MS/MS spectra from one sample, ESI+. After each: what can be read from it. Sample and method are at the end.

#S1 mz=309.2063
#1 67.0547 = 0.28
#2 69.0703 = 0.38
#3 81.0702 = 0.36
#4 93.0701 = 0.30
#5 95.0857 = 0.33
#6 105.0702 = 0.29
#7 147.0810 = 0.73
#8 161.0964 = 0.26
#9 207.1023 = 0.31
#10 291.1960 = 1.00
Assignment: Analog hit: FA 18:2;O3 | [M+H-2H2O]+ | delta +15.9949 | +O. Ion formula C18H29O4+. The scaffold is a hypothesis. Retention time: 3.0 min.
Peak formulas, by exact mass: 291.1960: C18H27O3+ (loss of H2O); 161.0964: C11H13O+; 147.0810: C10H11O+; 105.0702: C8H9+; 95.0857: C7H11+; 93.0701: C7H9+; 81.0702: C6H9+; 69.0703: C5H9+; 67.0547: C5H7+

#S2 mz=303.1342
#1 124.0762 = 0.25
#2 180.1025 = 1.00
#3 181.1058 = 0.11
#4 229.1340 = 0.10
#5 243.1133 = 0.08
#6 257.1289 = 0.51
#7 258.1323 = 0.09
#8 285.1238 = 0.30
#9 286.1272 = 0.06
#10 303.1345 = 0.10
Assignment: Ion formula C16H19N2O4+; adduct and structure open. Estimated probability 0.99. Retention time: 3.0 min.
Peak formulas, by exact mass: 303.1345: precursor; 285.1238: C16H17N2O3+ (loss of H2O); 257.1289: C15H17N2O2+ (loss of CH2O2); 243.1133: C14H15N2O2+ (loss of C2H4O2); 229.1340: C14H17N2O+ (loss of C2H2O3); 180.1025: C10H14NO2+; 124.0762: C7H10NO+

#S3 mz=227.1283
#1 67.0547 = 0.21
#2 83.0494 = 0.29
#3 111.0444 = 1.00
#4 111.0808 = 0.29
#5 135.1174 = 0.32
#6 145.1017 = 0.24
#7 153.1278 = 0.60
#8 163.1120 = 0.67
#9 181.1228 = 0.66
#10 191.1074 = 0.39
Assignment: Ion formula C12H19O4+; adduct and structure open. Possibly formed in the source. Estimated probability 1.00. Retention time: 3.0 min.
Peak formulas, by exact mass: 191.1074: C12H15O2+ (loss of 2 H2O); 181.1228: C11H17O2+ (loss of CH2O2); 163.1120: C11H15O+ (loss of CH2O2 + H2O); 153.1278: C10H17O+ (loss of C2H2O3); 145.1017: C11H13+ (loss of CH6O4); 135.1174: C10H15+ (loss of C2H4O4); 111.0808: C7H11O+; 111.0444: C6H7O2+; 83.0494: C5H7O+; 67.0547: C5H7+

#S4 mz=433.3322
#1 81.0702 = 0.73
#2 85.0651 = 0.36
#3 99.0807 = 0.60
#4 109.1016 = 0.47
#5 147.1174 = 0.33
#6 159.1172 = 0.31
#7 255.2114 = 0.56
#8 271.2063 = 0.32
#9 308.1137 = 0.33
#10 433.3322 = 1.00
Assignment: Formula only (level 4): ion C27H45O4+; adduct uncertain. Retention time: 3.1 min.
Peak formulas, by exact mass: 433.3322: precursor; 271.2063: C19H27O+; 255.2114: C19H27+; 159.1172: C12H15+; 147.1174: C11H15+; 109.1016: C8H13+; 99.0807: C6H11O+; 85.0651: C5H9O+; 81.0702: C6H9+

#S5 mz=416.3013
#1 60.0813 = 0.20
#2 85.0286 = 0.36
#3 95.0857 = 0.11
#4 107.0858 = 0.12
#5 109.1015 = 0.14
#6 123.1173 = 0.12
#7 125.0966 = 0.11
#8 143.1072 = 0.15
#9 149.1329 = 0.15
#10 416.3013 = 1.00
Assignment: CAR 15:1;O2, C22H41NO6, [M+H]+; acylcarnitine by its class-specific fragments. Only the carbons, unsaturation and extra oxygens of the chain are known. Retention time: 3.0 min.
Peak formulas, by exact mass: 416.3013: precursor; 149.1329: C11H17+; 143.1072: C8H15O2+; 125.0966: C8H13O+; 123.1173: C9H15+; 109.1015: C8H13+; 107.0858: C8H11+; 95.0857: C7H11+; 85.0286: C4H5O2+; 60.0813: C3H10N+

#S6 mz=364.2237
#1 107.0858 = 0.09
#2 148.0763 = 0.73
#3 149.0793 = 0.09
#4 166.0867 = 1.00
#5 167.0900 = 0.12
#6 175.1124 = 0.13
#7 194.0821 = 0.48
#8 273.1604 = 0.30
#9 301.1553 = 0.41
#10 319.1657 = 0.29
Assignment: Best ion formula, uncertain: C19H30N3O4+. Estimated probability 0.86. Retention time: 3.0 min.
Peak formulas, by exact mass: 319.1657: C17H23N2O4+ (loss of C2H7N); 301.1553: C17H21N2O3+ (loss of C2H9NO); 273.1604: C16H21N2O2+ (loss of C3H9NO2); 194.0821: C10H12NO3+; 175.1124: C12H15O+; 166.0867: C9H12NO2+; 148.0763: C9H10NO+; 107.0858: C8H11+

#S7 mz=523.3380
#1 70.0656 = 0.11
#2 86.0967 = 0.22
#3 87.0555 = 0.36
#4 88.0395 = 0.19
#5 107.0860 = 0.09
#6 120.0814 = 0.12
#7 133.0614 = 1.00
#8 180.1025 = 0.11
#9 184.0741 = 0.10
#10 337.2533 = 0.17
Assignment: Ion C28H47N2O7+, likely [M+H]+ of C28H46N2O7; structure open. Estimated probability 0.93. Retention time: 3.2 min.
Peak formulas, by exact mass: 180.1025: C10H14NO2+; 133.0614: C4H9N2O3+; 120.0814: C8H10N+; 107.0860: C8H11+; 88.0395: C3H6NO2+; 87.0555: C3H7N2O+; 86.0967: C5H12N+; 70.0656: C4H8N+

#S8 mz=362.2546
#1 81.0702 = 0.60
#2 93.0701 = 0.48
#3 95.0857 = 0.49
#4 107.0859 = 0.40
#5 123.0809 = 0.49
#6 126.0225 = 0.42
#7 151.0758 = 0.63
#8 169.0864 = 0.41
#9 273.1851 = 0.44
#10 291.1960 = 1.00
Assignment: Ion formula C18H36NO6+; adduct and structure open. Estimated probability 1.00. Retention time: 3.0 min.
Peak formulas, by exact mass: 291.1960: C18H27O3+ (loss of H9NO3); 273.1851: C18H25O2+ (loss of H11NO4); 169.0864: C9H13O3+; 151.0758: C9H11O2+; 123.0809: C8H11O+; 107.0859: C8H11+; 95.0857: C7H11+; 93.0701: C7H9+; 81.0702: C6H9+

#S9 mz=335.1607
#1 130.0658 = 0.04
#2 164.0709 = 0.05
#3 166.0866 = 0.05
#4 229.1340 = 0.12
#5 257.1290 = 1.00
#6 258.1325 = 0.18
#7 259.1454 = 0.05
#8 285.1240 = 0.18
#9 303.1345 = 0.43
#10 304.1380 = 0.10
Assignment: Ion C17H23N2O5+, likely [M+H]+ of C17H22N2O5; structure open. Estimated probability 0.96. Retention time: 3.0 min.
Peak formulas, by exact mass: 303.1345: C16H19N2O4+ (loss of CH4O); 285.1240: C16H17N2O3+ (loss of CH6O2); 259.1454: C15H19N2O2+ (loss of C2H4O3); 257.1290: C15H17N2O2+ (loss of C2H6O3); 229.1340: C14H17N2O+; 166.0866: C9H12NO2+; 164.0709: C9H10NO2+; 130.0658: C9H8N+

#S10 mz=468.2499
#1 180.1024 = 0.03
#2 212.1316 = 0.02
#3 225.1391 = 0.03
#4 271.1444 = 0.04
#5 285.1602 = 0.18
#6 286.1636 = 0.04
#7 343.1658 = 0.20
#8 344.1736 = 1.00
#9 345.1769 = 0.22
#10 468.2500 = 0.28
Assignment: No annotation. Retention time: 3.0 min.

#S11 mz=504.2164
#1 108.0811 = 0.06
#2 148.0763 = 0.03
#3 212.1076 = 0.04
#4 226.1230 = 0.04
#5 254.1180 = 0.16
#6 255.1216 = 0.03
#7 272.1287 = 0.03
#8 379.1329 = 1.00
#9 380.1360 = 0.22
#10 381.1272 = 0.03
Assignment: Unassigned. Retention time: 3.1 min.

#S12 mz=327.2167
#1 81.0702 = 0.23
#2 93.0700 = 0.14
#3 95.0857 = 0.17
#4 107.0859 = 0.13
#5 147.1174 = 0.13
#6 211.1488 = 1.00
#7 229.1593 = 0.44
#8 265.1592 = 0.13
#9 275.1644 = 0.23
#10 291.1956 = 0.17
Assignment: Ion formula C18H31O5+; adduct and structure open. Estimated probability 0.92. Retention time: 3.1 min.
Peak formulas, by exact mass: 291.1956: C18H27O3+ (loss of 2 H2O); 275.1644: C17H23O3+ (loss of CH8O2); 229.1593: C16H21O+ (loss of C2H10O4); 211.1488: C16H19+; 147.1174: C11H15+; 107.0859: C8H11+; 95.0857: C7H11+; 93.0700: C7H9+; 81.0702: C6H9+

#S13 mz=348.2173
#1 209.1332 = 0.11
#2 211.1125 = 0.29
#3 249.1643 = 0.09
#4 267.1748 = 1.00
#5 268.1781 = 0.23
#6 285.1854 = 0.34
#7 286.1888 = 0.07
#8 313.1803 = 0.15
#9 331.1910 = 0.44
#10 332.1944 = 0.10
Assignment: Ion C20H30NO4+, likely [M+NH4]+ of C20H26O4; structure open. Estimated probability 0.96. Retention time: 3.2 min.
Peak formulas, by exact mass: 331.1910: C20H27O4+ (loss of NH3); 313.1803: C20H25O3+ (loss of H2O + NH3); 285.1854: C19H25O2+ (loss of CH5NO2); 267.1748: C19H23O+ (loss of CH7NO3); 249.1643: C19H21+ (loss of CH9NO4)
Chance of each structure for C20H26O4 [M+NH4]+: 12% 15-Hydroxy-7-oxodehydroabietic acid, CC(C)(O)c1ccc2c(c1)C(=O)CC1C(C)(C(=O)O)CCCC21C; 5% C=C1C(=O)C23CCC4C(C)(C(=O)O)CCCC4(C)C2=CCC1(O)C3; 4% C=C1C(=O)C23CCC4C5(C)CCCC4(OC5=O)C2(C)CCC1(O)C3; 79% not listed

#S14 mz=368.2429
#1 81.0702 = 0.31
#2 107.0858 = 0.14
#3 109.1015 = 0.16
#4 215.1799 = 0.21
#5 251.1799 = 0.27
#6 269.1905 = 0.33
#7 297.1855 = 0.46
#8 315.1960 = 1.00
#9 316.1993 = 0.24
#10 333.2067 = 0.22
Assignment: Ion C20H34NO5+, likely [M+NH4]+ of C20H30O5; structure open. Estimated probability 0.98. Retention time: 3.1 min.
Peak formulas, by exact mass: 333.2067: C20H29O4+ (loss of H2O + NH3); 315.1960: C20H27O3+ (loss of 2 H2O + NH3); 297.1855: C20H25O2+ (loss of H9NO3); 269.1905: C19H25O+ (loss of CH9NO4); 251.1799: C19H23+; 215.1799: C16H23+; 109.1015: C8H13+; 107.0858: C8H11+; 81.0702: C6H9+

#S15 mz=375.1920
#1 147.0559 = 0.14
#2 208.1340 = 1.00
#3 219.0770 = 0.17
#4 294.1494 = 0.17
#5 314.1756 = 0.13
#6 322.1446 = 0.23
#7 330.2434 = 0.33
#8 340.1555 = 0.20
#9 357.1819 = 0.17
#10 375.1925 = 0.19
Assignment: Ion formula C20H27N2O5+; adduct and structure open. Estimated probability 0.94. Retention time: 3.0 min.
Peak formulas, by exact mass: 375.1925: precursor; 357.1819: C20H25N2O4+ (loss of H2O); 340.1555: C20H22NO4+ (loss of H2O + NH3); 322.1446: C20H20NO3+ (loss of 2 H2O + NH3); 314.1756: C19H24NO3+ (loss of CH3NO2); 294.1494: C19H20NO2+ (loss of CH7NO3); 219.0770: C11H11N2O3+; 208.1340: C12H18NO2+; 147.0559: C8H7N2O+

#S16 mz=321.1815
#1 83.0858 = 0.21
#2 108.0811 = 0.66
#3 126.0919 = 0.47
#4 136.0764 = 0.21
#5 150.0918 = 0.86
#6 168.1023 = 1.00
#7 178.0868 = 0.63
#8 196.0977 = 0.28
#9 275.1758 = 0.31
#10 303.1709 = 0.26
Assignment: Ion C17H25N2O4+, likely [M+H]+ of C17H24N2O4; structure open. Estimated probability 0.92. Retention time: 3.1 min.
Peak formulas, by exact mass: 303.1709: C17H23N2O3+ (loss of H2O); 275.1758: C16H23N2O2+ (loss of CH2O2); 196.0977: C10H14NO3+; 178.0868: C10H12NO2+; 168.1023: C9H14NO2+; 150.0918: C9H12NO+; 136.0764: C8H10NO+; 126.0919: C7H12NO+; 108.0811: C7H10N+; 83.0858: C6H11+

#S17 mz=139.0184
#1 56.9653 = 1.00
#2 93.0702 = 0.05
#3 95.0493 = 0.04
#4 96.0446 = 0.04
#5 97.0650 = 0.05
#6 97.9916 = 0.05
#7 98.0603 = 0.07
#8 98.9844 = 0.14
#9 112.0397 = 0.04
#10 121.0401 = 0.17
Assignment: No annotation. Retention time: 3.0 min.

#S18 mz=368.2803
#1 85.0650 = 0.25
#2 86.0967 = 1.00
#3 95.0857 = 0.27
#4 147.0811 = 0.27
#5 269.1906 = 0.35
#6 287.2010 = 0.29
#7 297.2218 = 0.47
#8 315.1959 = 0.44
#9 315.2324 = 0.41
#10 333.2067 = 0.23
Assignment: Ion formula C21H38NO4+; adduct and structure open. Likely class: Steroids and steroid derivatives. Estimated probability 0.95. Retention time: 3.1 min.
Peak formulas, by exact mass: 315.2324: C21H31O2+ (loss of 2 H2O + NH3); 297.2218: C21H29O+ (loss of H9NO3); 287.2010: C19H27O2+ (loss of C2H11NO2); 269.1906: C19H25O+ (loss of C2H13NO3); 147.0811: C10H11O+; 95.0857: C7H11+; 85.0650: C5H9O+

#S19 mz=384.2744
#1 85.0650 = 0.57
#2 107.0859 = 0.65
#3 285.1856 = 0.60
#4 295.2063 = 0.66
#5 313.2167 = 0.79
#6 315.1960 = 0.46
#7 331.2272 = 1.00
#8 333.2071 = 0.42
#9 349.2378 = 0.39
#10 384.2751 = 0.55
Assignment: Ion formula C21H38NO5+; adduct and structure open. Likely class: Steroids and steroid derivatives. Estimated probability 1.00. Retention time: 3.1 min.
Peak formulas, by exact mass: 384.2751: precursor; 349.2378: C21H33O4+ (loss of H2O + NH3); 331.2272: C21H31O3+ (loss of 2 H2O + NH3); 313.2167: C21H29O2+ (loss of H9NO3); 295.2063: C21H27O+ (loss of H11NO4); 285.1856: C19H25O2+ (loss of C2H13NO3); 107.0859: C8H11+; 85.0650: C5H9O+

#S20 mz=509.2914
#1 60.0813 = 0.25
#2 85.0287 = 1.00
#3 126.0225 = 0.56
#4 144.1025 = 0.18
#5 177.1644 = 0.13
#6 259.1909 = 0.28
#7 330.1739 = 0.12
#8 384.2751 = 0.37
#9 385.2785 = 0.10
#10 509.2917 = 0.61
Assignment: Ion C23H45N2O8S+, likely [M+H]+ of C23H44N2O8S; structure open. Estimated probability 0.97. Retention time: 3.2 min.
Peak formulas, by exact mass: 509.2917: precursor; 384.2751: C21H38NO5+; 330.1739: C16H28NO4S+; 259.1909: C14H27O4+; 177.1644: C13H21+; 144.1025: C7H14NO2+; 126.0225: C2H8NO3S+; 85.0287: C4H5O2+; 60.0813: C3H10N+
Chance of each structure for C23H44N2O8S [M+H]+: 22% C[N+](C)(C)CC(CC(=O)[O-])OC(=O)CCCCCCCCCCCCC(=O)NCCS(=O)(=O)O (in silico); 78% not listed

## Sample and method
Organism: Mus musculus
Instrument: Q Exactive
Study design: Fecal samples from additional Ldlr-/- mice were collected over time to study how diet and intermittent hypoxia and hypercapnia affect the gut metabolome, especially microbial conjugated bile acids. The design is longitudinal with repeated fecal sampling per mouse.
Run details: material: feces
Data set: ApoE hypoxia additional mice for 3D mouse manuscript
Tags: bile acids, murine
Repository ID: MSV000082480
